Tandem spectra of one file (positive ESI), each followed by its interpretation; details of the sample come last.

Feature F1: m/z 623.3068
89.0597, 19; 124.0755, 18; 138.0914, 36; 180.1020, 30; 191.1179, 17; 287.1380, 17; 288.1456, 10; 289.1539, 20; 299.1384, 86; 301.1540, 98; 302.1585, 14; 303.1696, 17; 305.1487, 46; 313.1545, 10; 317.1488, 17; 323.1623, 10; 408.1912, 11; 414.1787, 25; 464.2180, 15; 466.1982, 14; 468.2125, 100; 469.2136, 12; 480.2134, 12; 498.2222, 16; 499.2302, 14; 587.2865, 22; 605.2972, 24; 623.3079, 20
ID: Likely formula C33H42N4O8 ([M+H]+, ion C33H43N4O8+). Retention 4.4 min.
Peak assignments: 124.0755 C7H10NO+; 138.0914 C8H12NO+; 180.1020 C10H14NO2+; 191.1179 C11H15N2O+; 287.1380 C16H19N2O3+; 288.1456 C13H22NO6+; 289.1539 C16H21N2O3+; 299.1384 C17H19N2O3+; 301.1540 C17H21N2O3+; 303.1696 C17H23N2O3+; 305.1487 C16H21N2O4+; 313.1545 C18H21N2O3+; 317.1488 C17H21N2O4+; 408.1912 C23H26N3O4+; 464.2180 C26H30N3O5+ (C7H13NO3 lost); 466.1982 C25H28N3O6+ (C8H15NO2 lost); 468.2125 C25H30N3O6+ (C8H13NO2 lost); 480.2134 C26H30N3O6+ (C7H13NO2 lost); 498.2222 C26H32N3O7+ (C7H11NO lost); 499.2302 C28H35O8+ (C5H8N4 lost); 587.2865 C33H39N4O6+ (2 H2O lost); 605.2972 C33H41N4O7+ (H2O lost); 623.3079 C33H43N4O8+ (precursor)

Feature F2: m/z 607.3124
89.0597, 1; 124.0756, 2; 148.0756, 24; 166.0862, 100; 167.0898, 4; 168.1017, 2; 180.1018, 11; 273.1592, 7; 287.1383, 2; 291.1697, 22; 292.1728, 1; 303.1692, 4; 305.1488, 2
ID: Ion formula C33H43N4O7+; adduct and structure open. Class: Tetrapyrroles and derivatives. Retention 4.5 min.
Peak assignments: 148.0756 C9H10NO+; 166.0862 C9H12NO2+; 180.1018 C10H14NO2+; 273.1592 C16H21N2O2+; 291.1697 C16H23N2O3+

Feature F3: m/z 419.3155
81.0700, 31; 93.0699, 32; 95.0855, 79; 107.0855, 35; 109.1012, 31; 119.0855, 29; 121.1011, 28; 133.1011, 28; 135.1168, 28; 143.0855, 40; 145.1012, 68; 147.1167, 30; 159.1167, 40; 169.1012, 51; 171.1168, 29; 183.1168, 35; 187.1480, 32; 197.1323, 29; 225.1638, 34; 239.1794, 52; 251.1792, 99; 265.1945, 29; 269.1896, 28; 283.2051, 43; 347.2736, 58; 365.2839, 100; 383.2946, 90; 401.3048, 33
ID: Level 3: related to the [M+H]+ ion of 3a,7k-chenodeoxy-cholic-acid, CC(CCC(=O)O)C1CCC2C3C(=O)CC4CC(O)CCC4(C)C3CCC12C, with +C2H4 (+28.0313 Da). So [M+H]+ of C26H42O4. The scaffold is a hypothesis. Retention 4.5 min.
Peak assignments: 81.0700 C6H9+; 93.0699 C7H9+; 95.0855 C7H11+; 107.0855 C8H11+; 109.1012 C8H13+; 119.0855 C9H11+; 121.1011 C9H13+; 135.1168 C10H15+; 143.0855 C11H11+; 145.1012 C11H13+; 147.1167 C11H15+; 159.1167 C12H15+; 171.1168 C13H15+; 187.1480 C14H19+; 225.1638 C17H21+ (C9H22O4 lost); 347.2736 C26H35+ (H8O4 lost); 365.2839 C26H37O+ (3 H2O lost); 383.2946 C26H39O2+ (2 H2O lost); 401.3048 C26H41O3+ (H2O lost)

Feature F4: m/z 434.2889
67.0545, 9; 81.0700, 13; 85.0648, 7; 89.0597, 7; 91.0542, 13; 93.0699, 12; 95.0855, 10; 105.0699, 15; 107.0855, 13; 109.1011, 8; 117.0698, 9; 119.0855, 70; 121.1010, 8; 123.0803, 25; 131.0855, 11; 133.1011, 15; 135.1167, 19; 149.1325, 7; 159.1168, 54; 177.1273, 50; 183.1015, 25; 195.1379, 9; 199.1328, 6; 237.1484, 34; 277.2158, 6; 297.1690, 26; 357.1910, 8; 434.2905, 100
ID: Ion formula C25H40NO5+; adduct and structure open. Retention 4.5 min.
Peak assignments: 67.0545 C5H7+; 81.0700 C6H9+; 85.0648 C5H9O+; 91.0542 C7H7+; 93.0699 C7H9+; 95.0855 C7H11+; 105.0699 C8H9+; 107.0855 C8H11+; 109.1011 C8H13+; 117.0698 C9H9+; 119.0855 C9H11+; 121.1010 C9H13+; 123.0803 C8H11O+; 131.0855 C10H11+; 135.1167 C10H15+; 149.1325 C11H17+; 159.1168 C12H15+; 177.1273 C12H17O+; 183.1015 C10H15O3+; 195.1379 C12H19O2+; 199.1328 C11H19O3+; 237.1484 C14H21O3+ (C11H19NO2 lost); 277.2158 C18H29O2+ (C7H11NO3 lost); 297.1690 C16H25O5+ (C9H15N lost); 434.2905 C25H40NO5+ (precursor)

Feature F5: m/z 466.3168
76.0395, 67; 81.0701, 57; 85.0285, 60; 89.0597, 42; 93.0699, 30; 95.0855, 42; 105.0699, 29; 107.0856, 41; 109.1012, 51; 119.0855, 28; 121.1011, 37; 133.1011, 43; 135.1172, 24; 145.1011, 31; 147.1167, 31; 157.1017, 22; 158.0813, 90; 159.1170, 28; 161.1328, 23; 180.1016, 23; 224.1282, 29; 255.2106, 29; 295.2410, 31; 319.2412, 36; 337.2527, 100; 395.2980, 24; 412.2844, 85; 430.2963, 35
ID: Ion formula C26H44NO6+; adduct and structure open. Class: Steroids and steroid derivatives. Retention 4.5 min.
Peak assignments: 76.0395 C2H6NO2+; 81.0701 C6H9+; 85.0285 C4H5O2+; 93.0699 C7H9+; 95.0855 C7H11+; 105.0699 C8H9+; 107.0856 C8H11+; 109.1012 C8H13+; 119.0855 C9H11+; 121.1011 C9H13+; 135.1172 C10H15+; 145.1011 C11H13+; 147.1167 C11H15+; 157.1017 C12H13+; 158.0813 C7H12NO3+; 159.1170 C12H15+; 161.1328 C12H17+; 180.1016 C10H14NO2+; 224.1282 C12H18NO3+; 255.2106 C19H27+; 319.2412 C24H31+ (C2H13NO6 lost); 337.2527 C24H33O+ (C2H11NO5 lost); 412.2844 C26H38NO3+ (3 H2O lost); 430.2963 C26H40NO4+ (2 H2O lost)

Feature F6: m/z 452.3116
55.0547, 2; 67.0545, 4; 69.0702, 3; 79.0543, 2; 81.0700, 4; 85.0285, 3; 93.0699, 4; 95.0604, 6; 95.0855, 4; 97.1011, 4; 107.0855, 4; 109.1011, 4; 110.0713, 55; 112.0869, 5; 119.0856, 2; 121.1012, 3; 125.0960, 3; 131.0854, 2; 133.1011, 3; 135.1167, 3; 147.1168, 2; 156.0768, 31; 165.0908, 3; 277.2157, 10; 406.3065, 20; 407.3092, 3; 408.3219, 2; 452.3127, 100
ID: Likely formula C24H41N3O5 ([M+H]+, ion C24H42N3O5+). Class: Carboxylic acids and derivatives. Retention 4.6 min.
Peak assignments: 55.0547 C4H7+; 67.0545 C5H7+; 69.0702 C5H9+; 79.0543 C6H7+; 81.0700 C6H9+; 85.0285 C4H5O2+; 93.0699 C7H9+; 95.0604 C5H7N2+; 95.0855 C7H11+; 97.1011 C7H13+; 107.0855 C8H11+; 109.1011 C8H13+; 110.0713 C5H8N3+; 112.0869 C5H10N3+; 119.0856 C9H11+; 121.1012 C9H13+; 125.0960 C8H13O+; 131.0854 C10H11+; 135.1167 C10H15+; 147.1168 C11H15+; 156.0768 C6H10N3O2+; 165.0908 C10H13O2+; 277.2157 C18H29O2+ (C6H13N3O3 lost); 406.3065 C23H40N3O3+ (CH2O2 lost); 452.3127 C24H42N3O5+ (precursor)
Structure candidates for C24H41N3O5 [M+H]+, most likely first: O=C(O)CCCCCCCCCCCCCCCCC(=O)NC(Cc1cnc[nH]1)C(=O)O (in silico) (0.12); O=C(CCCCCCCC1OC1CCCCCCCCO)NC(Cc1cnc[nH]1)C(=O)O (in silico) (0.04); other (0.84)

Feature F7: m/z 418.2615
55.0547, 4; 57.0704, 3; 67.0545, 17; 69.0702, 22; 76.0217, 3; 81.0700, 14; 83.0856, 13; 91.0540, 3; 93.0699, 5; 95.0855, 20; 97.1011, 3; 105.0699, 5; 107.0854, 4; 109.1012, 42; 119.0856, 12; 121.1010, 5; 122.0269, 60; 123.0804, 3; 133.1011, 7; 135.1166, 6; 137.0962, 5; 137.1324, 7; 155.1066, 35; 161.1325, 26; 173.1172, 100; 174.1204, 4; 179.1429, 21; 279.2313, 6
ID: Likely formula C21H39NO5S ([M+H]+, ion C21H40NO5S+). Class: Fatty Acyls. Retention 4.6 min.
Peak assignments: 55.0547 C4H7+; 67.0545 C5H7+; 69.0702 C5H9+; 81.0700 C6H9+; 83.0856 C6H11+; 93.0699 C7H9+; 95.0855 C7H11+; 105.0699 C8H9+; 109.1012 C8H13+; 119.0856 C9H11+; 121.1010 C9H13+; 122.0269 C3H8NO2S+; 135.1166 C10H15+; 137.0962 C9H13O+; 137.1324 C10H17+; 155.1066 C9H15O2+; 161.1325 C12H17+; 173.1172 C9H17O3+; 179.1429 C12H19O+; 279.2313 C18H31O2+ (C3H9NO3S lost)

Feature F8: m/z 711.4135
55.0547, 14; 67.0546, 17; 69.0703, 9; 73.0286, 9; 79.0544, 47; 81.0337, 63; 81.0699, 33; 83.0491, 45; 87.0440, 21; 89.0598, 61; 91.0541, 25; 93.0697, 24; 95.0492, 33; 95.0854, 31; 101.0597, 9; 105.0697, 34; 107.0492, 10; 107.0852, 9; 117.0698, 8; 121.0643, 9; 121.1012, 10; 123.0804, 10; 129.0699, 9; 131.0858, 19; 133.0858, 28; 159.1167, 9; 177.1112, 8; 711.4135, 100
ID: Likely formula C32H64O15 ([M+Na]+, ion C32H64NaO15+). This ion alone may not settle the call. Retention 4.7 min.
Peak assignments: 55.0547 C4H7+; 67.0546 C5H7+; 69.0703 C5H9+; 73.0286 C3H5O2+; 79.0544 C6H7+; 81.0337 C5H5O+; 81.0699 C6H9+; 83.0491 C5H7O+; 87.0440 C4H7O2+; 89.0598 C4H9O2+; 91.0541 C7H7+; 93.0697 C7H9+; 95.0492 C6H7O+; 95.0854 C7H11+; 101.0597 C5H9O2+; 105.0697 C8H9+; 107.0492 C7H7O+; 107.0852 C8H11+; 117.0698 C9H9+; 121.0643 C8H9O+; 121.1012 C9H13+; 123.0804 C8H11O+; 129.0699 C10H9+; 131.0858 C10H11+; 159.1167 C12H15+; 177.1112 C8H17O4+; 711.4135 C32H64NaO15+ (precursor)

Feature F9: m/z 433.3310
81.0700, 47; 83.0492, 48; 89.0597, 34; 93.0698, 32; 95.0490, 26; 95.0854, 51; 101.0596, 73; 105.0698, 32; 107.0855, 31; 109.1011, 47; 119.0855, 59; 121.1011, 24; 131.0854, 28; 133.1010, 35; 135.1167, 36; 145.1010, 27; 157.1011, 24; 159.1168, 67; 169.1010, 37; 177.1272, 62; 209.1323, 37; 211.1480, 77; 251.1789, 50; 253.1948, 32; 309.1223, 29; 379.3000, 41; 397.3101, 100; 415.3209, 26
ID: Ion formula C27H45O4+; adduct and structure open. Class: Steroids and steroid derivatives. Retention 4.7 min.
Peak assignments: 81.0700 C6H9+; 83.0492 C5H7O+; 93.0698 C7H9+; 95.0490 C6H7O+; 95.0854 C7H11+; 101.0596 C5H9O2+; 105.0698 C8H9+; 107.0855 C8H11+; 109.1011 C8H13+; 119.0855 C9H11+; 121.1011 C9H13+; 131.0854 C10H11+; 135.1167 C10H15+; 145.1010 C11H13+; 157.1011 C12H13+; 159.1168 C12H15+; 169.1010 C13H13+; 177.1272 C12H17O+; 209.1323 C16H17+; 211.1480 C16H19+; 379.3000 C27H39O+ (3 H2O lost); 397.3101 C27H41O2+ (2 H2O lost); 415.3209 C27H43O3+ (H2O lost)

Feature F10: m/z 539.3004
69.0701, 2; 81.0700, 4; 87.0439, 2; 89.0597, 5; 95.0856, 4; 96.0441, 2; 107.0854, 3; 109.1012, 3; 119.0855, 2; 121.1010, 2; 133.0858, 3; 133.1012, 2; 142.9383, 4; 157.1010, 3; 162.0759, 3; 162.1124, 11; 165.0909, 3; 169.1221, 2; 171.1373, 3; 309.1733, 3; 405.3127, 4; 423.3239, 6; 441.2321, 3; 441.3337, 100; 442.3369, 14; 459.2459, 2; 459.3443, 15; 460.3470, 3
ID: Likely formula C27H48O7S ([M+Na]+, ion C27H48NaO7S+). Class: Steroids and steroid derivatives. Retention 4.8 min.
Peak assignments: 441.3337 C27H46NaO3+ (H2O4S lost); 459.3443 C27H48NaO4+ (SO3 lost)

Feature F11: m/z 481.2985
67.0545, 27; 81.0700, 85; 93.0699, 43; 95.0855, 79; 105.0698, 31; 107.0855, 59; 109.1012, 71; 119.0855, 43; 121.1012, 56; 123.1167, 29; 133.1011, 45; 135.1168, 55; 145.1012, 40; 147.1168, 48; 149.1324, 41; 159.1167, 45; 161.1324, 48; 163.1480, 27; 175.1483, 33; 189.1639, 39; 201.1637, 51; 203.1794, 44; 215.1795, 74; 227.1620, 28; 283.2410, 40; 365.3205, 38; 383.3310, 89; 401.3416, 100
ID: Ion formula C27H45O5S+; adduct and structure open. Retention 4.9 min.
Peak assignments: 67.0545 C5H7+; 81.0700 C6H9+; 93.0699 C7H9+; 95.0855 C7H11+; 105.0698 C8H9+; 107.0855 C8H11+; 109.1012 C8H13+; 119.0855 C9H11+; 121.1012 C9H13+; 123.1167 C9H15+; 135.1168 C10H15+; 145.1012 C11H13+; 147.1168 C11H15+; 149.1324 C11H17+; 159.1167 C12H15+; 161.1324 C12H17+; 163.1480 C12H19+; 175.1483 C13H19+; 189.1639 C14H21+; 201.1637 C15H21+; 203.1794 C15H23+; 215.1795 C16H23+; 283.2410 C21H31+ (C6H14O5S lost); 383.3310 C27H43O+ (H2O4S lost); 401.3416 C27H45O2+ (SO3 lost)

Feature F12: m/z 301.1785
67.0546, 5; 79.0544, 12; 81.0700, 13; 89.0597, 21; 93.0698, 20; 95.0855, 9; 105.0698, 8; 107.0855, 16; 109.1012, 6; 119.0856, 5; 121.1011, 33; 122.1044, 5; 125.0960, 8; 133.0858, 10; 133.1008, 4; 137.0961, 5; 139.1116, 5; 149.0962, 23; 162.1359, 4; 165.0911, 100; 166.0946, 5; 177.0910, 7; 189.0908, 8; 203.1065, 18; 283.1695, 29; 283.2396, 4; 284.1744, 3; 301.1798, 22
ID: Ion formula C19H25O3+; adduct and structure open. Retention 4.9 min.
Peak assignments: 67.0546 C5H7+; 79.0544 C6H7+; 81.0700 C6H9+; 93.0698 C7H9+; 95.0855 C7H11+; 105.0698 C8H9+ (C11H16O3 lost); 107.0855 C8H11+ (C11H14O3 lost); 109.1012 C8H13+ (C11H12O3 lost); 119.0856 C9H11+ (C10H14O3 lost); 121.1011 C9H13+ (C10H12O3 lost); 125.0960 C8H13O+ (C11H12O2 lost); 137.0961 C9H13O+ (C10H12O2 lost); 139.1116 C9H15O+ (C10H10O2 lost); 149.0962 C10H13O+ (C9H12O2 lost); 165.0911 C10H13O2+ (C9H12O lost); 177.0910 C11H13O2+ (C8H12O lost); 189.0908 C12H13O2+ (C7H12O lost); 203.1065 C13H15O2+ (C6H10O lost); 283.1695 C19H23O2+ (H2O lost); 301.1798 C19H25O3+ (precursor)

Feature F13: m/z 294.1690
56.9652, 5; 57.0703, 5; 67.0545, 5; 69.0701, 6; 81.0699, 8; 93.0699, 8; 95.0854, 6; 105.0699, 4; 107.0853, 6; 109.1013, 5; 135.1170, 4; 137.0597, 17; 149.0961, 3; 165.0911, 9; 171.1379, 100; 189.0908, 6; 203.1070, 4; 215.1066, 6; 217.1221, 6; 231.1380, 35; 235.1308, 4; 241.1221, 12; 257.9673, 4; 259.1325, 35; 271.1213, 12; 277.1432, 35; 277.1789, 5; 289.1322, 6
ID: Likely formula C16H20O4 ([M+NH4]+, ion C16H24NO4+). Retention 5.0 min.
Peak assignments: 57.0703 C4H9+; 67.0545 C5H7+; 69.0701 C5H9+; 81.0699 C6H9+; 93.0699 C7H9+; 95.0854 C7H11+ (C9H13NO4 lost); 107.0853 C8H11+ (C8H13NO4 lost); 109.1013 C8H13+ (C8H11NO4 lost); 137.0597 C8H9O2+ (C8H15NO2 lost); 165.0911 C10H13O2+ (C6H11NO2 lost); 171.1379 C10H19O2+ (C6H5NO2 lost); 189.0908 C12H13O2+ (C4H11NO2 lost); 203.1070 C13H15O2+ (C3H9NO2 lost); 215.1066 C14H15O2+ (C2H9NO2 lost); 217.1221 C14H17O2+ (C2H7NO2 lost); 231.1380 C15H19O2+ (CH5NO2 lost); 241.1221 C16H17O2+ (2 H2O + NH3 lost); 259.1325 C16H19O3+ (H2O + NH3 lost); 277.1432 C16H21O4+ (NH3 lost)

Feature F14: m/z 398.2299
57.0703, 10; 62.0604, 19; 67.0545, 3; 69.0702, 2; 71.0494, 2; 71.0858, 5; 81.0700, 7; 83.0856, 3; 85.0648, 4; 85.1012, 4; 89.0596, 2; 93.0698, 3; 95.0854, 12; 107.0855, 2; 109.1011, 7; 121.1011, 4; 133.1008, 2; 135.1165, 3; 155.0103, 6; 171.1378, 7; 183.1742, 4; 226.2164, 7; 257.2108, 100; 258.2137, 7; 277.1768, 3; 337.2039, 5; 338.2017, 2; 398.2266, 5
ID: [M+H]+ of LPE 12:0, C17H36NO7P (rule-based lipid annotation). Branching and the place of the chain on the backbone are not determined. Retention 5.0 min.
Peak assignments: 57.0703 C4H9+; 62.0604 C2H8NO+; 71.0858 C5H11+; 81.0700 C6H9+; 95.0854 C7H11+; 109.1011 C8H13+; 155.0103 C3H8O5P+; 171.1378 C10H19O2+; 183.1742 C12H23O+; 226.2164 C14H28NO+ (C3H9O6P lost); 257.2108 C15H29O3+ (C2H8NO4P lost); 398.2266 C17H37NO7P+ (precursor)

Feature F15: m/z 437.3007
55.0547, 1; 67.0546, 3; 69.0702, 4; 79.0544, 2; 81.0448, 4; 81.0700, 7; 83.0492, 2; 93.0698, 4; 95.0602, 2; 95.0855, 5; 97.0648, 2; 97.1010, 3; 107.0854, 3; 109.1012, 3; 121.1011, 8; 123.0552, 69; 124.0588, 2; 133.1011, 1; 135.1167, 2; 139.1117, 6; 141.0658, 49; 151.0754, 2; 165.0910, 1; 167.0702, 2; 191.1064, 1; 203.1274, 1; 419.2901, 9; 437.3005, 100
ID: Likely formula C24H40N2O5 ([M+H]+, ion C24H41N2O5+). Retention 5.0 min.
Peak assignments: 67.0546 C5H7+; 69.0702 C5H9+; 81.0448 C4H5N2+; 81.0700 C6H9+; 93.0698 C7H9+; 95.0855 C7H11+; 107.0854 C8H11+; 121.1011 C9H13+; 123.0552 C6H7N2O+; 139.1117 C9H15O+; 141.0658 C6H9N2O2+; 419.2901 C24H39N2O4+ (H2O lost); 437.3005 C24H41N2O5+ (precursor)

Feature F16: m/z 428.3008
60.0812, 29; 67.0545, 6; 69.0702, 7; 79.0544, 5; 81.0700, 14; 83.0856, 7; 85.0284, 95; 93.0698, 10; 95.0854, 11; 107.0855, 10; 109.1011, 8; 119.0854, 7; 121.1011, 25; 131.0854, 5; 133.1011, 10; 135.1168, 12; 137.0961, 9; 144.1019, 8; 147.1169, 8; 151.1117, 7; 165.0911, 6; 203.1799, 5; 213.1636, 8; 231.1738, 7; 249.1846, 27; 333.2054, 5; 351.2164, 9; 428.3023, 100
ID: CAR 16:2;O2, C23H41NO6, [M+H]+; acylcarnitine by its class-specific fragments. Retention 5.0 min.
Peak assignments: 60.0812 C3H10N+; 67.0545 C5H7+; 69.0702 C5H9+; 79.0544 C6H7+; 81.0700 C6H9+; 83.0856 C6H11+; 85.0284 C4H5O2+; 93.0698 C7H9+; 95.0854 C7H11+; 107.0855 C8H11+; 109.1011 C8H13+; 119.0854 C9H11+; 121.1011 C9H13+; 131.0854 C10H11+; 135.1168 C10H15+; 137.0961 C9H13O+; 144.1019 C7H14NO2+; 147.1169 C11H15+; 151.1117 C10H15O+; 165.0911 C10H13O2+; 203.1799 C15H23+; 213.1636 C16H21+; 231.1738 C16H23O+ (C7H19NO5 lost); 249.1846 C16H25O2+ (C7H17NO4 lost); 333.2054 C20H29O4+ (C3H13NO2 lost); 351.2164 C20H31O5+ (C3H11NO lost); 428.3023 C23H42NO6+ (precursor)

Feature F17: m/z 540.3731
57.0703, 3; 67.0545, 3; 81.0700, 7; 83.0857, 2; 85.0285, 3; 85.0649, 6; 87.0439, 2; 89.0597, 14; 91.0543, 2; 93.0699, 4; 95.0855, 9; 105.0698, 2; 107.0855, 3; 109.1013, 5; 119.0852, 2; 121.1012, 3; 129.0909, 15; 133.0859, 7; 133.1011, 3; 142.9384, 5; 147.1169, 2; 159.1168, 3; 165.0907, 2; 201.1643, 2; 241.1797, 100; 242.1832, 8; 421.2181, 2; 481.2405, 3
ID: Likely formula C26H50O10 ([M+NH4]+, ion C26H54NO10+). Retention 5.1 min.
Peak assignments: 81.0700 C6H9+; 85.0649 C5H9O+; 89.0597 C4H9O2+; 93.0699 C7H9+; 95.0855 C7H11+; 109.1013 C8H13+; 129.0909 C7H13O2+; 241.1797 C14H25O3+

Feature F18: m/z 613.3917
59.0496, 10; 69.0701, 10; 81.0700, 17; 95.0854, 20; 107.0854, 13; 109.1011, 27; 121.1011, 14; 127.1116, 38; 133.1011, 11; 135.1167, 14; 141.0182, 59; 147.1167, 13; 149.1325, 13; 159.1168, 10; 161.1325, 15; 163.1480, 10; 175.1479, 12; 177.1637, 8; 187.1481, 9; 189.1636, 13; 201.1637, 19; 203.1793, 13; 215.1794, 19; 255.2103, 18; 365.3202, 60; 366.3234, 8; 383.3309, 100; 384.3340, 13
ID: Likely formula C33H56O10 ([M+H]+, ion C33H57O10+). Class: Steroids and steroid derivatives. Retention 5.2 min.
Peak assignments: 59.0496 C3H7O+; 69.0701 C5H9+; 81.0700 C6H9+; 95.0854 C7H11+; 107.0854 C8H11+; 109.1011 C8H13+; 121.1011 C9H13+; 127.1116 C8H15O+; 135.1167 C10H15+; 141.0182 C6H5O4+; 147.1167 C11H15+; 149.1325 C11H17+; 159.1168 C12H15+; 161.1325 C12H17+; 163.1480 C12H19+; 175.1479 C13H19+; 177.1637 C13H21+; 187.1481 C14H19+; 189.1636 C14H21+; 201.1637 C15H21+; 203.1793 C15H23+; 215.1794 C16H23+; 255.2103 C19H27+; 383.3309 C27H43O+

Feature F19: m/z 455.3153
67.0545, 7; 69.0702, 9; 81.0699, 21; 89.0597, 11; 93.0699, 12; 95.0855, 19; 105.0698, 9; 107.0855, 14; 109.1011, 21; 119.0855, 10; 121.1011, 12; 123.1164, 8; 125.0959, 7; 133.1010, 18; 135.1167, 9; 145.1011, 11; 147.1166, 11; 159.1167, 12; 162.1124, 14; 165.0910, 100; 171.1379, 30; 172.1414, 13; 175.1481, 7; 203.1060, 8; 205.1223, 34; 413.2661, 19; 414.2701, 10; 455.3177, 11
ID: Ion formula C29H43O4+; adduct and structure open. Retention 5.2 min.
Peak assignments: 67.0545 C5H7+; 69.0702 C5H9+; 81.0699 C6H9+; 93.0699 C7H9+; 95.0855 C7H11+; 105.0698 C8H9+; 107.0855 C8H11+; 109.1011 C8H13+; 119.0855 C9H11+; 121.1011 C9H13+; 123.1164 C9H15+; 125.0959 C8H13O+; 135.1167 C10H15+; 145.1011 C11H13+; 147.1166 C11H15+; 159.1167 C12H15+; 165.0910 C10H13O2+; 171.1379 C10H19O2+; 175.1481 C13H19+; 203.1060 C13H15O2+; 205.1223 C13H17O2+; 413.2661 C26H37O4+ (C3H6 lost); 455.3177 C29H43O4+ (precursor)

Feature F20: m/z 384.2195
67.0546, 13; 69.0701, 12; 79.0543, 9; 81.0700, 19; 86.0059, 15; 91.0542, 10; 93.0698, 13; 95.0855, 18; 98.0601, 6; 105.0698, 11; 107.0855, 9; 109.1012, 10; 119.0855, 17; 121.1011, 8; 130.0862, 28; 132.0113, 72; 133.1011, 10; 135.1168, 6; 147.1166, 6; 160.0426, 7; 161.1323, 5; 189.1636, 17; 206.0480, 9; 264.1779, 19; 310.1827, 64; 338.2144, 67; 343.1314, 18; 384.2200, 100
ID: Likely formula C20H33NO4S ([M+H]+, ion C20H34NO4S+). Retention 5.4 min.
Peak assignments: 67.0546 C5H7+; 69.0701 C5H9+; 79.0543 C6H7+; 81.0700 C6H9+; 86.0059 C3H4NS+; 91.0542 C7H7+; 93.0698 C7H9+; 95.0855 C7H11+; 98.0601 C5H8NO+; 105.0698 C8H9+; 107.0855 C8H11+; 109.1012 C8H13+; 119.0855 C9H11+; 121.1011 C9H13+; 130.0862 C6H12NO2+; 132.0113 C4H6NO2S+; 135.1168 C10H15+; 147.1166 C11H15+; 160.0426 C6H10NO2S+; 161.1323 C12H17+; 189.1636 C14H21+ (C6H13NO4S lost); 206.0480 C7H12NO4S+ (C13H22 lost); 264.1779 C16H26NS+ (C4H8O4 lost); 310.1827 C17H28NO2S+ (C3H6O2 lost); 338.2144 C19H32NO2S+ (CH2O2 lost); 384.2200 C20H34NO4S+ (precursor)

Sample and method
Sample origin: Homo sapiens
Acquired on: Q Exactive
Study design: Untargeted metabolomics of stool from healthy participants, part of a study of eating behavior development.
Material: stool
Extract: ethanol-water (9:1)
Method: C18 RP-UHPLC, Q Exactive, positive mode
Clinical group: healthy
Dataset: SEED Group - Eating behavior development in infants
